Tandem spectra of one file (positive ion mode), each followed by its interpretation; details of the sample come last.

{"Spectrum": 1, "ParentMz": 165.0755, "ChargeState": "1+", "mz_values": [69.0335, 82.0137, 83.0490, 85.0283, 104.1068, 111.0439, 133.0386, 142.0440, 147.0649, 165.0757], "intensity_values": [100, 55, 30, 26, 40, 18, 25, 17, 20, 20], "ion": ["C4H5O+ loss of C2H8O4", "", "C5H7O+ loss of CH6O4", "C4H5O2+ loss of C2H8O3", "", "C6H7O2+ loss of 3 H2O", "", "", "C6H11O4+ loss of H2O", "precursor"]}
Annotation: Likely formula C6H12O5 ([M+H]+, ion C6H13O5+). (p = 0.94). RT = 1.3 min

{"Spectrum": 2, "ParentMz": 262.1281, "ChargeState": "1+", "mz_values": [85.0281, 156.0359, 172.0486, 187.0541, 194.0826, 202.0588, 216.1226, 221.0507, 244.1169, 262.1279], "intensity_values": [4, 4, 5, 14, 5, 4, 21, 9, 7, 100], "ion": ["C4H5O2+", "", "", "", "", "", "C10H18NO4+ loss of CH2O2", "", "C11H18NO5+ loss of H2O", "precursor"]}
Annotation: Ion formula C11H20NO6+; adduct and structure open. Class: Carboxylic acids and derivatives. (p = 0.96). RT = 1.3 min

{"Spectrum": 3, "ParentMz": 214.0917, "ChargeState": "1+", "mz_values": [57.0337, 69.0335, 73.0283, 85.0283, 87.0440, 97.0283, 115.0388, 125.0232, 133.0494, 179.0548], "intensity_values": [16, 24, 49, 56, 12, 30, 83, 23, 100, 14], "ion": ["C3H5O+", "C4H5O+", "C3H5O2+", "C4H5O2+", "C4H7O2+", "C5H5O2+", "C5H7O3+ loss of CH9NO4", "C6H5O3+ loss of H11NO4", "C5H9O4+ loss of CH7NO3", "C6H11O6+ loss of H2O + NH3"]}
Annotation: Likely formula C6H12O7 ([M+NH4]+, ion C6H16NO7+). (p = 1.00). RT = 1.5 min.
Possible structures for C6H12O7 [M+NH4]+ (probability): Gluconic acid, O=C(O)C(O)C(O)C(O)C(O)CO: 49% | 1-(dioxiran-3-yl)pentane-1,2,3,4,5-pentol, OCC(O)C(O)C(O)C(O)C1OO1: 7% | 2,3,4,4,5-pentahydroxyhexanoic acid, CC(O)C(O)(O)C(O)C(O)C(=O)O: 6% | 2,3,4,4,6-pentahydroxyhexanoic acid, O=C(O)C(O)C(O)C(O)(O)CCO: 6% | none of these: 32%

{"Spectrum": 4, "ParentMz": 121.0646, "ChargeState": "1+", "mz_values": [79.0537, 84.9594, 91.0538, 93.0693, 103.1144, 103.9553, 105.0336, 121.0644], "intensity_values": [33, 39, 80, 78, 37, 34, 31, 100], "ion": ["C6H7+ loss of C2H2O", "", "C7H7+ loss of CH2O", "C7H9+ loss of CO", "", "", "C7H5O+ loss of CH4", "precursor"]}
Annotation: Ion formula C8H9O+; adduct and structure open. (p = 1.00). RT = 1.5 min

{"Spectrum": 5, "ParentMz": 207.0861, "ChargeState": "1+", "mz_values": [57.0337, 59.0491, 69.0334, 73.0282, 73.0647, 81.0333, 85.0283, 97.0282, 115.0387, 125.0230], "intensity_values": [25, 22, 84, 49, 86, 100, 52, 52, 61, 30], "ion": ["C3H5O+", "C3H7O+", "C4H5O+", "C3H5O2+", "C4H9O+", "C5H5O+", "C4H5O2+", "C5H5O2+", "C5H7O3+ loss of C3H8O3", "C6H5O3+ loss of C2H10O3"]}
Annotation: Ion formula C8H15O6+; adduct and structure open. (p = 1.00). RT = 1.6 min

{"Spectrum": 6, "ParentMz": 163.0599, "ChargeState": "1+", "mz_values": [61.0285, 69.0334, 73.0282, 84.9596, 85.0282, 89.0595, 97.0282, 105.0333, 121.0645, 145.0648], "intensity_values": [31, 28, 19, 24, 100, 22, 20, 62, 32, 19], "ion": ["C2H5O2+", "C4H5O+ loss of C2H6O4", "C3H5O2+ loss of C3H6O3", "", "C4H5O2+ loss of C2H6O3", "C4H9O2+ loss of C2H2O3", "C5H5O2+ loss of CH6O3", "", "", ""]}
Annotation: Ion formula C6H11O5+; adduct and structure open. (p = 1.00). RT = 1.6 min

{"Spectrum": 7, "ParentMz": 232.1543, "ChargeState": "1+", "mz_values": [60.0809, 74.0598, 85.0283, 86.0964, 105.0334, 127.1230, 173.0804, 176.1068, 232.1537], "intensity_values": [10, 8, 100, 8, 52, 4, 10, 8, 24], "ion": ["C3H10N+", "C3H8NO+", "C4H5O2+", "C5H12N+", "C7H5O+", "", "C8H13O4+ loss of C3H9N", "", "precursor"]}
Annotation: Lipid: CAR 4:0 (C11H21NO4, [M+H]+). RT = 1.7 min

{"Spectrum": 8, "ParentMz": 225.0968, "ChargeState": "1+", "mz_values": [57.0337, 69.0335, 73.0283, 81.0334, 85.0283, 87.0439, 97.0283, 115.0388, 133.0493, 153.0543], "intensity_values": [20, 52, 55, 87, 100, 18, 65, 95, 42, 23], "ion": ["C3H5O+", "C4H5O+", "C3H5O2+", "C5H5O+", "C4H5O2+", "C4H7O2+", "C5H5O2+", "C5H7O3+", "C5H9O4+ loss of C3H8O3", "C8H9O3+ loss of H8O4"]}
Annotation: Likely formula C8H16O7 ([M+H]+, ion C8H17O7+). Class: Organooxygen compounds. (p = 0.98). RT = 1.7 min.
Possible structures for C8H16O7 [M+H]+ (probability): ethyl (2R,3S,4R,5R)-2,3,4,5,6-pentahydroxyhexanoate, CCOC(=O)C(O)C(O)C(O)C(O)CO (in silico): 14% | 3-ethylperoxy-2,4,5,6-tetrahydroxyhexanal, CCOOC(C(O)C=O)C(O)C(O)CO: 3% | CCOCC(O)C(O)C(O)C(O)C(=O)O (in silico): 3% | none of these: 80%

{"Spectrum": 9, "ParentMz": 240.1227, "ChargeState": "1+", "mz_values": [60.0809, 105.0334, 111.0437, 135.0439, 139.0388, 140.0422, 163.0387, 181.0493, 193.9299, 240.1226], "intensity_values": [100, 4, 5, 42, 79, 3, 21, 63, 5, 70], "ion": ["C3H10N+", "C7H5O+", "C6H7O2+", "C8H7O2+", "C7H7O3+", "", "C9H7O3+ loss of C3H11NO", "C9H9O4+ loss of C3H9N", "", "precursor"]}
Annotation: Ion formula C12H18NO4+; adduct and structure open. Class: Carboxylic acids and derivatives. (p = 1.00). RT = 1.7 min.
Possible structures for C12H17NO4 [M]+ (probability): 3-(3,4-dihydroxyphenyl)-2-(trimethylazaniumyl)propanoate, C[N+](C)(C)C(Cc1ccc(O)c(O)c1)C(=O)[O-]: 40% | none of these: 60%

{"Spectrum": 10, "ParentMz": 233.1646, "ChargeState": "1+", "mz_values": [85.0282, 105.0333, 106.0366, 127.1226, 173.0804, 176.1065, 202.1217, 217.1064, 233.1643], "intensity_values": [6, 100, 5, 7, 5, 15, 3, 7, 48], "ion": ["", "C7H5O+", "", "C7H15N2+", "", "C11H14NO+ loss of C3H7N", "", "", "precursor"]}
Annotation: Likely formula C14H20N2O ([M+H]+, ion C14H21N2O+). Class: Benzene and substituted derivatives. (p = 0.99). RT = 1.8 min

{"Spectrum": 11, "ParentMz": 219.1490, "ChargeState": "1+", "mz_values": [105.0333, 106.0367, 113.1073, 130.0078, 136.9309, 154.9415, 162.0912, 219.1489], "intensity_values": [100, 4, 5, 15, 10, 4, 7, 41], "ion": ["C7H5O+", "", "C6H13N2+", "", "", "", "C10H12NO+ loss of C3H7N", "precursor"]}
Annotation: Likely formula C13H18N2O ([M+H]+, ion C13H19N2O+). Class: Benzene and substituted derivatives. (p = 1.00). RT = 1.9 min.
Possible structures for C13H18N2O [M+H]+ (probability): (3,5-dimethylpiperazin-1-yl)-phenylmethanone, CC1CN(C(=O)c2ccccc2)CC(C)N1: 7% | (2,5-dimethylpiperazin-1-yl)-phenylmethanone, CC1CN(C(=O)c2ccccc2)C(C)CN1: 4% | none of these: 89%

{"Spectrum": 12, "ParentMz": 246.1696, "ChargeState": "1+", "mz_values": [85.0283, 86.0963, 98.9837, 102.0130, 113.0344, 173.9975, 187.0952, 205.9204, 228.9805, 246.1702], "intensity_values": [100, 9, 7, 10, 29, 8, 37, 9, 6, 47], "ion": ["C4H5O2+", "C5H12N+", "", "", "", "", "", "", "", "precursor"]}
Annotation: Ion formula C12H24NO4+; adduct and structure open. (p = 0.91). RT = 1.9 min

{"Spectrum": 13, "ParentMz": 209.1646, "ChargeState": "1+", "mz_values": [65.0386, 67.0542, 95.0489, 111.0073, 115.1227, 116.1262, 129.0179, 139.0023, 157.0129, 209.1653], "intensity_values": [5, 60, 92, 10, 100, 5, 25, 17, 5, 7], "ion": ["C5H5+", "C5H7+", "C6H7O+", "", "C6H15N2+ loss of C6H6O", "", "", "", "", "precursor"]}
Annotation: Likely formula C12H20N2O ([M+H]+, ion C12H21N2O+). (p = 0.99). RT = 2.0 min.
Possible structures for C12H20N2O [M+H]+ (probability): 1-(2,6-dimethylpiperazin-1-yl)hexa-2,4-dien-1-one, CC=CC=CC(=O)N1C(C)CNCC1C: 14% | 1-[(2R,5S)-2,5-dimethylpiperazin-1-yl]hexa-2,4-dien-1-one, CC=CC=CC(=O)N1CC(C)NCC1C: 11% | 1-(3,5-dimethylpiperazin-1-yl)hexa-2,4-dien-1-one, CC=CC=CC(=O)N1CC(C)NC(C)C1: 4% | none of these: 71%

{"Spectrum": 14, "ParentMz": 199.1689, "ChargeState": "1+", "mz_values": [69.0332, 69.0699, 74.0962, 83.0851, 96.9607, 99.0440, 111.0438, 111.1166, 129.0545, 165.0753], "intensity_values": [21, 100, 23, 19, 18, 27, 30, 42, 49, 21], "ion": ["C4H5O+", "C5H9+", "", "C6H11+", "", "C5H7O2+", "", "C8H15+ loss of C4H8O2", "", ""]}
Annotation: Ion formula C12H23O2+; adduct and structure open. (p = 0.99). RT = 2.1 min.
Possible structures for C12H22O2 [M+H]+ (probability): 5-Dodecanolide, CCCCCCCC1CCCC(=O)O1: 4% | Citronellyloxyacetaldehyde, CC(C)=CCCC(C)CCOCC=O: 3% | Citronellyl acetate, CC(=O)OCCC(C)CCC=C(C)C: 3% | none of these: 90%

{"Spectrum": 15, "ParentMz": 445.3528, "ChargeState": "1+", "mz_values": [67.0543, 95.0490, 129.1384, 166.1225, 223.1800, 224.1834], "intensity_values": [21, 38, 100, 4, 77, 5], "ion": ["C5H7+", "C6H7O+", "C7H17N2+", "C10H16NO+", "C13H23N2O+", ""]}
Annotation: Ion formula C26H45N4O2+; adduct and structure open. (p = 0.98). RT = 2.1 min

{"Spectrum": 16, "ParentMz": 208.1330, "ChargeState": "1+", "mz_values": [59.0494, 60.0807, 67.0542, 73.0647, 84.9596, 95.0490, 103.0541, 115.1228, 131.0491, 208.1327], "intensity_values": [14, 10, 19, 26, 19, 25, 17, 23, 25, 100], "ion": ["C3H7O+", "C3H10N+", "C5H7+", "C4H9O+", "", "C6H7O+", "C8H7+", "", "C9H7O+ loss of C3H11NO", "precursor"]}
Annotation: Ion formula C12H18NO2+; adduct and structure open. (p = 0.98). RT = 2.3 min

{"Spectrum": 17, "ParentMz": 247.1802, "ChargeState": "1+", "mz_values": [115.9639, 119.0490, 120.0523, 190.1223, 247.1799], "intensity_values": [39, 100, 7, 4, 29], "ion": ["", "C8H7O+", "", "", "precursor"]}
Annotation: Likely formula C15H22N2O ([M+H]+, ion C15H23N2O+). Class: Benzene and substituted derivatives. (p = 0.95). RT = 2.5 min

{"Spectrum": 18, "ParentMz": 199.2166, "ChargeState": "1+", "mz_values": [55.0542, 69.0698, 72.9367, 74.0962, 90.9473, 96.9608, 111.1165, 128.9504, 158.9610, 199.2165], "intensity_values": [5, 34, 7, 14, 8, 16, 20, 14, 7, 100], "ion": ["C4H7+", "C5H9+", "", "C4H12N+", "", "", "C8H15+ loss of C4H12N2", "", "", "precursor"]}
Annotation: Likely formula C12H26N2 ([M+H]+, ion C12H27N2+). (p = 0.90). RT = 2.7 min

{"Spectrum": 19, "ParentMz": 207.1589, "ChargeState": "1+", "mz_values": [56.9650, 59.0492, 73.0647, 84.9596, 97.9911, 116.9623, 117.9595, 125.9862, 150.0267, 189.1646], "intensity_values": [32, 32, 100, 54, 14, 7, 19, 7, 6, 5], "ion": ["", "C3H7O+", "C4H9O+", "", "", "", "", "", "", ""]}
Annotation: Likely formula C10H22O4 ([M+H]+, ion C10H23O4+). Class: Organooxygen compounds. (p = 0.93). RT = 2.7 min.
Possible structures for C10H22O4 [M+H]+ (probability): COCC(C)OCC(C)OCC(C)O: 18% | 2-[2-(2-methoxypropoxy)propoxy]propan-1-ol, COC(C)COC(C)COC(C)CO: 4% | 1-[2-(2-methoxypropoxy)propoxy]propan-2-ol, COC(C)COC(C)COCC(C)O: 3% | none of these: 75%

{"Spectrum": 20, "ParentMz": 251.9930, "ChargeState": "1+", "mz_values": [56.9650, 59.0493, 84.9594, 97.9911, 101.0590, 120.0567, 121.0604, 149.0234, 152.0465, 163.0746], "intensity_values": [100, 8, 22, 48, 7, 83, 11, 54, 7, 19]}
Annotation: No annotation. RT = 3.0 min

{"Spectrum": 21, "ParentMz": 309.0861, "ChargeState": "1+", "mz_values": [98.9841, 127.0154, 131.9868, 135.8229, 155.0465], "intensity_values": [100, 29, 5, 3, 19], "ion": ["H4O4P+", "C2H8O4P+", "", "", "C4H12O4P+"]}
Annotation: Ion formula C8H23O8P2+; adduct and structure open. Class: Organic phosphoric acids and derivatives. (p = 0.95). RT = 3.1 min.
Possible structures for C4H11O4P [2M+H]+ (probability): Diethyl hydrogen phosphate, CCOP(=O)(O)OCC: 30% | none of these: 70%

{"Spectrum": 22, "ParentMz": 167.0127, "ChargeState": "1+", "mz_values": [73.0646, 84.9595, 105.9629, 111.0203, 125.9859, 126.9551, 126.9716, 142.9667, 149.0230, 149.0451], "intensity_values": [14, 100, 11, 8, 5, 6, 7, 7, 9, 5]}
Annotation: Unknown. RT = 3.4 min

{"Spectrum": 23, "ParentMz": 246.1122, "ChargeState": "1+", "mz_values": [71.9295, 89.9396, 96.9607, 107.9503, 115.9640, 125.0232, 155.0581, 229.0859], "intensity_values": [3, 15, 5, 3, 3, 100, 4, 14], "ion": ["", "", "", "", "", "C6H5O3+", "", "C14H13O3+ loss of NH3"]}
Annotation: Ion formula C14H16NO3+; adduct and structure open. Another ion of the same compound would help confirm this. (p = 0.91). RT = 5.2 min

{"Spectrum": 24, "ParentMz": 245.1645, "ChargeState": "1+", "mz_values": [72.9369, 96.9608, 113.9634, 115.1229, 124.1117, 125.0230, 128.9506, 130.9660, 131.0490, 131.9505], "intensity_values": [4, 5, 6, 39, 24, 14, 7, 16, 100, 5], "ion": ["", "", "", "C6H15N2+", "C8H14N+", "", "", "", "C9H7O+", ""]}
Annotation: Likely formula C15H20N2O ([M+H]+, ion C15H21N2O+). Class: Cinnamic acids and derivatives. (p = 0.96). RT = 5.7 min.
Possible structures for C15H20N2O [M+H]+ (probability): 1-(4-ethylpiperazin-1-yl)-3-phenylprop-2-en-1-one, CCN1CCN(C(=O)C=Cc2ccccc2)CC1: 8% | 1-(2,6-dimethylpiperazin-1-yl)-3-phenylprop-2-en-1-one, CC1CNCC(C)N1C(=O)C=Cc1ccccc1: 3% | none of these: 89%

{"Spectrum": 25, "ParentMz": 224.0550, "ChargeState": "1+", "mz_values": [69.0335, 73.0647, 113.9636, 129.1383, 137.9638, 141.9584, 149.0231, 150.0265, 177.0543, 224.0549], "intensity_values": [6, 4, 5, 8, 5, 8, 100, 15, 13, 27], "ion": ["C4H5O+", "", "", "", "", "", "C8H5O3+ loss of C2H5NO2", "", "", "precursor"]}
Annotation: Ion formula C10H10NO5+; adduct and structure open. (p = 0.99). RT = 7.1 min

{"Spectrum": 26, "ParentMz": 222.0759, "ChargeState": "1+", "mz_values": [88.0754, 95.0488, 129.1384, 149.0231, 162.0542, 170.0094, 177.0542, 222.0757], "intensity_values": [5, 4, 6, 100, 5, 4, 16, 73], "ion": ["", "C6H7O+", "", "C8H5O3+ loss of C3H7NO", "C9H8NO2+ loss of C2H4O2", "", "C10H9O3+ loss of CH3NO", "precursor"]}
Annotation: Ion formula C11H12NO4+; adduct and structure open. (p = 0.99). RT = 7.6 min

{"Spectrum": 27, "ParentMz": 265.1068, "ChargeState": "1+", "mz_values": [81.0695, 101.0596, 117.0694, 145.0643, 173.0591, 177.0908, 190.0620, 205.0851, 217.0856, 238.3009], "intensity_values": [7, 14, 9, 82, 74, 100, 32, 51, 45, 8], "ion": ["C6H9+", "C5H9O2+", "C9H9+", "C10H9O+", "C11H9O2+ loss of C3H8O3", "C11H13O2+ loss of C3H4O3", "C11H10O3+•", "C12H13O3+ loss of C2H4O2", "C13H13O3+ loss of CH4O2", ""]}
Annotation: Ion formula C14H17O5+; adduct and structure open. (p = 1.00). RT = 9.0 min

{"Spectrum": 28, "ParentMz": 245.1381, "ChargeState": "1+", "mz_values": [55.0543, 83.0852, 97.1010, 107.0856, 125.0960, 130.9661, 135.0803, 171.1013, 227.1269, 245.1380], "intensity_values": [26, 10, 63, 22, 100, 26, 26, 64, 51, 35], "ion": ["C4H7+", "C6H11+", "C7H13+", "C8H11+", "C8H13O+", "", "C9H11O+", "C9H15O3+ loss of C3H6O2", "C12H19O4+ loss of H2O", "precursor"]}
Annotation: Ion formula C12H21O5+; adduct and structure open. (p = 1.00). RT = 9.1 min

{"Spectrum": 29, "ParentMz": 116.1068, "ChargeState": "1+", "mz_values": [56.9648, 59.0493, 69.0697, 70.0650, 72.0805, 73.0645, 75.0259, 88.0755, 89.0596, 116.1068], "intensity_values": [10, 16, 10, 19, 10, 9, 60, 69, 22, 100], "ion": ["", "C3H7O+ loss of C3H7N", "C5H9+ loss of CH5NO", "C4H8N+ loss of C2H6O", "C4H10N+ loss of C2H4O", "C4H9O+ loss of C2H5N", "", "C4H10NO+ loss of C2H4", "", "precursor"]}
Annotation: Ion formula C6H14NO+; adduct and structure open. (p = 1.00). RT = 9.3 min

{"Spectrum": 30, "ParentMz": 186.2214, "ChargeState": "1+", "mz_values": [57.0701, 69.0445, 71.0855, 84.9595, 85.1011, 93.0694, 101.9643, 107.0852, 109.1008, 186.2213], "intensity_values": [34, 4, 18, 5, 10, 4, 5, 4, 4, 100], "ion": ["C4H9+", "", "C5H11+", "", "C6H13+", "", "", "", "", "precursor"]}
Annotation: Ion formula C12H28N+; adduct and structure open. Class: Organonitrogen compounds. (p = 1.00). RT = 9.6 min

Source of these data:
Listed for the study as a whole: Aspergillaceae sp., Meruliaceae sp.
Instrument: Q Exactive Plus
Extract: ethanol swab extract
Material: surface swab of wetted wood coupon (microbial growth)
Method: reverse phase LC-MS/MS, Q Exactive Plus
Dataset: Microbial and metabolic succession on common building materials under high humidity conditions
